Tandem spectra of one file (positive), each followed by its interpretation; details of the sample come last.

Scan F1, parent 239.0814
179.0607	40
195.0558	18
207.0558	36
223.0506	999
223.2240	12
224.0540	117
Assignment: The ion is C14H11N2O2+. Retention time: 16.3 min.
Peak assignments: 223.0506 C13H7N2O2+; 179.0607 C12H7N2+

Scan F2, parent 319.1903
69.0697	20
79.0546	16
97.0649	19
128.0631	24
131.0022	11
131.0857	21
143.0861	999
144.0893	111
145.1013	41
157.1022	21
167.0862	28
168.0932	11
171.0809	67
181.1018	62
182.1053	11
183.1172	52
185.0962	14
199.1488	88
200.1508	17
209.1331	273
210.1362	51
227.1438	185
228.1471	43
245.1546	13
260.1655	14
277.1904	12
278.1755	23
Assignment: The ion is C19H27O4+. Retention time: 15.0 min.
Peak assignments: 227.1438 C16H19O+; 209.1331 C16H17+; 199.1488 C15H19+; 183.1172 C14H15+; 171.0809 C12H11O+; 145.1013 C11H13+; 143.0861 C11H11+

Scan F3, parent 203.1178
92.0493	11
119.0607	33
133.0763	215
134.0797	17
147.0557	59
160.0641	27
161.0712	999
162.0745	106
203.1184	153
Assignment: The ion is C12H15N2O+. Retention time: 15.4 min.
Peak assignments: 203.1184 C12H15N2O+ (precursor); 161.0712 C9H9N2O+; 147.0557 C8H7N2O+; 133.0763 C8H9N2+

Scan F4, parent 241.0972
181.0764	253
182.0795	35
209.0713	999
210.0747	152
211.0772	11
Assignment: C14H13N2O2+; most likely C14H12N2O2 as [M+H]+. No structure assigned. Retention time: 15.6 min.
Peak assignments: 209.0713 C13H9N2O+; 181.0764 C12H9N2+
Possible structures for C14H12N2O2 [M+H]+ (probability): methyl 5,10-dihydrophenazine-1-carboxylate, COC(=O)c1cccc2c1Nc1ccccc1N2 (0.40); not listed (0.60)

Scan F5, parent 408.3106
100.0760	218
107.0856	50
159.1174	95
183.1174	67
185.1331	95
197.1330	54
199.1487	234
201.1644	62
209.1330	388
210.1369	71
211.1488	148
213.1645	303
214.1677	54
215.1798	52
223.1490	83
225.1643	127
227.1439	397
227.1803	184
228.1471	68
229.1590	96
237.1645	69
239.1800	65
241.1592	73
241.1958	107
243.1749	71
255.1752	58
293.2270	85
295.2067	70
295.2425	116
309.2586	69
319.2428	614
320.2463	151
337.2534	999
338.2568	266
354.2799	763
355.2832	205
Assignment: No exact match. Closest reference: glycocholic acid, CC(CCC(=O)NCC(=O)O)C1CCC2C3C(O)CC4CC(O)CCC4(C)C3CC(O)C12C ([M+H]+ 466.3163), shifted by -58.0055 (-C2H2O2). Formula C24H41NO4, [M+H]+. The formula is firmer than the structure. Retention time: 14.9 min.
Peak assignments: 354.2799 C24H36NO+; 337.2534 C24H33O+; 319.2428 C24H31+; 309.2586 C23H33+; 295.2425 C22H31+; 295.2067 C21H27O+; 293.2270 C22H29+; 223.1490 C17H19+; 215.1798 C16H23+; 213.1645 C16H21+; 211.1488 C16H19+; 209.1330 C16H17+; 201.1644 C15H21+; 199.1487 C15H19+; 197.1330 C15H17+; 185.1331 C14H17+; 183.1174 C14H15+; 159.1174 C12H15+; 107.0856 C8H11+; 100.0760 C5H10NO+

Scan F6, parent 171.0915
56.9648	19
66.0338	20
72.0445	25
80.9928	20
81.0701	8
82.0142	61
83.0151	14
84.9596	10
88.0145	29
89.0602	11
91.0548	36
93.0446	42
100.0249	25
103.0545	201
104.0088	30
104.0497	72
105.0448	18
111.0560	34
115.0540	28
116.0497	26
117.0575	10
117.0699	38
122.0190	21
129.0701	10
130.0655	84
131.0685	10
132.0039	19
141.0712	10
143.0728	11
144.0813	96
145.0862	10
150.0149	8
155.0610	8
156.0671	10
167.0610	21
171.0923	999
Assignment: The ion is C11H11N2+. Retention time: 16.2 min.
Peak assignments: 171.0923 C11H11N2+ (precursor); 155.0610 C10H7N2+; 144.0813 C10H10N+; 130.0655 C9H8N+; 129.0701 C10H9+; 117.0699 C9H9+; 116.0497 C8H6N+; 115.0540 C9H7+; 105.0448 C6H5N2+; 104.0497 C7H6N+; 103.0545 C8H7+; 93.0446 C5H5N2+; 91.0548 C7H7+; 66.0338 C4H4N+

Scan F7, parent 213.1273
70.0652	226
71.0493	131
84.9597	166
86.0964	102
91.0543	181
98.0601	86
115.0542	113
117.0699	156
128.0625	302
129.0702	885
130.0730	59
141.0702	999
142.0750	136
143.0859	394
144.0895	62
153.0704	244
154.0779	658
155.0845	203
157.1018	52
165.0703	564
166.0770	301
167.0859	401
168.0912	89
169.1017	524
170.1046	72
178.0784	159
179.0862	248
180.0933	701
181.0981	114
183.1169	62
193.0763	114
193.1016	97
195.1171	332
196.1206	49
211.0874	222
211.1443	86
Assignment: The ion is best explained as C15H17O+. Retention time: 15.2 min.
Peak assignments: 195.1171 C15H15+; 183.1169 C14H15+; 180.0933 C14H12+•; 179.0862 C14H11+; 169.1017 C13H13+; 167.0859 C13H11+; 165.0703 C13H9+; 157.1018 C12H13+; 154.0779 C12H10+•; 153.0704 C12H9+; 143.0859 C11H11+; 141.0702 C11H9+; 129.0702 C10H9+; 128.0625 C10H8+•; 117.0699 C9H9+; 115.0542 C9H7+; 91.0543 C7H7+; 71.0493 C4H7O+

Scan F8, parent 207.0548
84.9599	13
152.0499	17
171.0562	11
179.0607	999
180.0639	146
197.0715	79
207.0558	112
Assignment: The ion is C13H7N2O+. Retention time: 15.8 min.
Peak assignments: 207.0558 C13H7N2O+ (precursor); 179.0607 C12H7N2+
Possible structures for C13H8N2O2 [M+H-H2O]+ (probability): phenazine-1-carboxylic acid, O=C(O)c1cccc2nc3ccccc3nc12 (0.30); not listed (0.70)

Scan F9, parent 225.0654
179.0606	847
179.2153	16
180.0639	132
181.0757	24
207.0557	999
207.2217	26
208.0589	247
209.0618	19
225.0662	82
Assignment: phenazine-1-carboxylic acid, O=C(O)c1cccc2nc3ccccc3nc12 or a close isomer (C13H8N2O2, [M+H]+). Retention time: 15.8 min.
Peak assignments: 225.0662 C13H9N2O2+ (precursor); 207.0557 C13H7N2O+; 179.0606 C12H7N2+
Possible structures for C13H8N2O2 [M+H]+ (probability): phenazine-1-carboxylic acid, O=C(O)c1cccc2nc3ccccc3nc12 (0.48); not listed (0.52)

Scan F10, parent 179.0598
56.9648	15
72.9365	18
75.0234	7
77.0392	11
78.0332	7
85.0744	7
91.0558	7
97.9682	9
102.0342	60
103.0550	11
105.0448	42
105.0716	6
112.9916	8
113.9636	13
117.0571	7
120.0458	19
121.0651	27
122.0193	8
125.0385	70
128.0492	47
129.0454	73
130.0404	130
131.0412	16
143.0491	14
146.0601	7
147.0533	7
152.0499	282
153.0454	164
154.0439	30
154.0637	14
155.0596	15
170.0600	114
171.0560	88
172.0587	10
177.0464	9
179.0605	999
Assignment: C12H7N2+; most likely C12H6N2 as [M+H]+. No structure assigned. Retention time: 15.8 min.
Peak assignments: 179.0605 C12H7N2+ (precursor); 152.0499 C11H6N+; 129.0454 C8H5N2+; 102.0342 C7H4N+

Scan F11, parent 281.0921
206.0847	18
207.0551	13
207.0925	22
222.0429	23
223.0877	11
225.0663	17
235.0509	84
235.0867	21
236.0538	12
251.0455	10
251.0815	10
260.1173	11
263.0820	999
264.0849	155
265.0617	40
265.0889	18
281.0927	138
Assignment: C16H13N2O3+; most likely C16H12N2O3 as [M+H]+. No structure assigned. Retention time: 15.4 min.
Peak assignments: 281.0927 C16H13N2O3+ (precursor); 263.0820 C16H11N2O2+

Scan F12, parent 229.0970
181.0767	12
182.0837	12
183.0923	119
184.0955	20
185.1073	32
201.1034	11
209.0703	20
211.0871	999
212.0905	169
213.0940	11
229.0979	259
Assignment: C13H13N2O2+; most likely C13H12N2O2 as [M+H]+. No structure assigned. Retention time: 15.7 min.
Peak assignments: 229.0979 C13H13N2O2+ (precursor); 211.0871 C13H11N2O+; 183.0923 C12H11N2+
Possible structures for C13H12N2O2 [M+H]+ (probability): 2-(2-aminoanilino)benzoic acid, Nc1ccccc1Nc1ccccc1C(=O)O (0.09); Sphecoline A, CC(O)c1[nH]c(=O)cc2c1[nH]c1ccccc12 (0.05); 1-(9H-pyrido[3,4-b]indol-1-yl)ethane-1,2-diol, OCC(O)c1nccc2c1[nH]c1ccccc12 (0.04); 6,7,8,9-tetrahydrophenazine-1-carboxylic acid, O=C(O)c1cccc2nc3c(nc12)CCCC3 (0.03); not listed (0.79)

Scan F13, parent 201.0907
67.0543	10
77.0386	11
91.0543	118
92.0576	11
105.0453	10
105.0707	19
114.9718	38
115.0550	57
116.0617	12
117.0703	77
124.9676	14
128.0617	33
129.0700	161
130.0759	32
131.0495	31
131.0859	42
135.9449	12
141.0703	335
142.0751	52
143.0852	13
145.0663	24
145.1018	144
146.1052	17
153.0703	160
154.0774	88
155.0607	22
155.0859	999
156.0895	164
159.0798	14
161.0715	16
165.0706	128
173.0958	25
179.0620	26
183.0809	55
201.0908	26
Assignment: The ion is C13H13O2+. Retention time: 16.0 min.
Peak assignments: 201.0908 C13H13O2+ (precursor); 183.0809 C13H11O+; 165.0706 C13H9+; 155.0859 C12H11+; 153.0703 C12H9+; 145.1018 C11H13+; 141.0703 C11H9+; 131.0859 C10H11+; 129.0700 C10H9+; 117.0703 C9H9+; 115.0550 C9H7+; 91.0543 C7H7+

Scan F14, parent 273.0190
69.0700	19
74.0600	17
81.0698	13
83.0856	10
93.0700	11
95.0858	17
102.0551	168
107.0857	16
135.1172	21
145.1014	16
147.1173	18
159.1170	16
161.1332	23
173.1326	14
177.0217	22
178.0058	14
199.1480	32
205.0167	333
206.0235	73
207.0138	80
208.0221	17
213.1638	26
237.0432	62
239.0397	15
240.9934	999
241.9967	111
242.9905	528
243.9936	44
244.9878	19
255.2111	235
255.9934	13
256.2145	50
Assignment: C11H11Cl2N2O2+; most likely C11H10Cl2N2O2 as [M+H]+. No structure assigned. Retention time: 15.6 min.
Peak assignments: 240.9934 C10H7Cl2N2O+; 237.0432 C11H10ClN2O2+; 205.0167 C10H6ClN2O+; 102.0551 C4H8NO2+

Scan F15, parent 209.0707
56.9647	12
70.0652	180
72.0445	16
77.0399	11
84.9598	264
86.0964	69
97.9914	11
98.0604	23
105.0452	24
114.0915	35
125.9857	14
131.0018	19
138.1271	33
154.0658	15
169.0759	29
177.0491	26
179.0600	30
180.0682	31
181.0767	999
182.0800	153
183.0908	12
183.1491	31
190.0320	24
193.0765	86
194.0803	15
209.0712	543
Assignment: C13H9N2O+; most likely C13H8N2O as [M+H]+. No structure assigned. Retention time: 15.6 min.
Peak assignments: 209.0712 C13H9N2O+ (precursor); 181.0767 C12H9N2+

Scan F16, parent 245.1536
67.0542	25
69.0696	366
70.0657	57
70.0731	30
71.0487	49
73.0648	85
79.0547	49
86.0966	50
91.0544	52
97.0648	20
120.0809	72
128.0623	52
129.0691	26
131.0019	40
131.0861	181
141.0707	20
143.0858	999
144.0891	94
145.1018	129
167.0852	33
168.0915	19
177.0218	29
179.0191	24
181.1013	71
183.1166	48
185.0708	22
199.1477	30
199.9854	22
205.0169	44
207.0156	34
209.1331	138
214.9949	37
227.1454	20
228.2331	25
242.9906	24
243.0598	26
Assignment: The ion is C16H21O2+. Retention time: 15.3 min.
Peak assignments: 209.1331 C16H17+; 183.1166 C14H15+; 181.1013 C14H13+; 145.1018 C11H13+; 143.0858 C11H11+; 131.0861 C10H11+; 91.0544 C7H7+; 79.0547 C6H7+; 73.0648 C4H9O+; 71.0487 C4H7O+; 69.0696 C5H9+

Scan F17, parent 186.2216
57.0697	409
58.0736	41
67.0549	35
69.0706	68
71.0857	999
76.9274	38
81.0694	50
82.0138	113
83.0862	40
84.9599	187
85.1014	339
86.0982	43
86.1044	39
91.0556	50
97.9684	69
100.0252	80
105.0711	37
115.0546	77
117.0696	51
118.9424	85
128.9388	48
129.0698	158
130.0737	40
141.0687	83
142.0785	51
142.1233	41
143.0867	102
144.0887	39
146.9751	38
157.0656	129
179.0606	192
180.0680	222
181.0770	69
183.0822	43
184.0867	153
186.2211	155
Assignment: The ion is C12H28N+. Retention time: 16.0 min.
Peak assignments: 186.2211 C12H28N+ (precursor); 85.1014 C6H13+; 83.0862 C6H11+; 71.0857 C5H11+; 69.0706 C5H9+; 57.0697 C4H9+

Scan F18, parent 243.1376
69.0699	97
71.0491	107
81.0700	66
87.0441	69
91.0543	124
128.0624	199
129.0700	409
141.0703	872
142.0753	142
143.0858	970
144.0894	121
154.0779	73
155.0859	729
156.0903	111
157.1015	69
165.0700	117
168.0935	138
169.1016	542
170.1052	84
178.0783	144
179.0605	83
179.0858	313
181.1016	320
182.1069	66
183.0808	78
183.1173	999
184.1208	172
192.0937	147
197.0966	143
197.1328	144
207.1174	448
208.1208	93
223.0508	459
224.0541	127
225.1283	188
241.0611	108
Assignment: The ion is C16H19O2+. Retention time: 16.5 min.
Peak assignments: 225.1283 C16H17O+; 207.1174 C16H15+; 197.1328 C15H17+; 197.0966 C14H13O+; 192.0937 C15H12+•; 183.1173 C14H15+; 183.0808 C13H11O+; 181.1016 C14H13+; 179.0858 C14H11+; 178.0783 C14H10+•; 169.1016 C13H13+; 168.0935 C13H12+•; 165.0700 C13H9+; 157.1015 C12H13+; 155.0859 C12H11+; 143.0858 C11H11+; 141.0703 C11H9+; 129.0700 C10H9+; 128.0624 C10H8+•; 91.0543 C7H7+; 87.0441 C4H7O2+; 81.0700 C6H9+; 71.0491 C4H7O+; 69.0699 C5H9+
Possible structures (probability): 6-[2-[(E)-3-hydroxybut-1-enyl]phenyl]hex-5-enoic acid, CC(O)C=Cc1ccccc1C=CCCCC(=O)O as [M+H-H2O]+ (0.21); O=C1CCC2(O1)C1CCC2Cc2ccccc2C1 as [M+H]+ (0.04); O=C(O)CCC1(O)C2CCC1Cc1ccccc1C2 as [M+H-H2O]+ (0.03); not listed (0.72)

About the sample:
Sample origin: Pseudomonas aurantiaca
Acquired on: maXis
Preparation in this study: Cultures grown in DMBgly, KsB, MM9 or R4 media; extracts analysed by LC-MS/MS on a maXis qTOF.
Strain: PB-St2
Medium: KsB
Data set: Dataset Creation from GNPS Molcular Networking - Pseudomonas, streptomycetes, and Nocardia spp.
Tags: paired omics, Pseudomonas, Nocardia, Streptomycetes
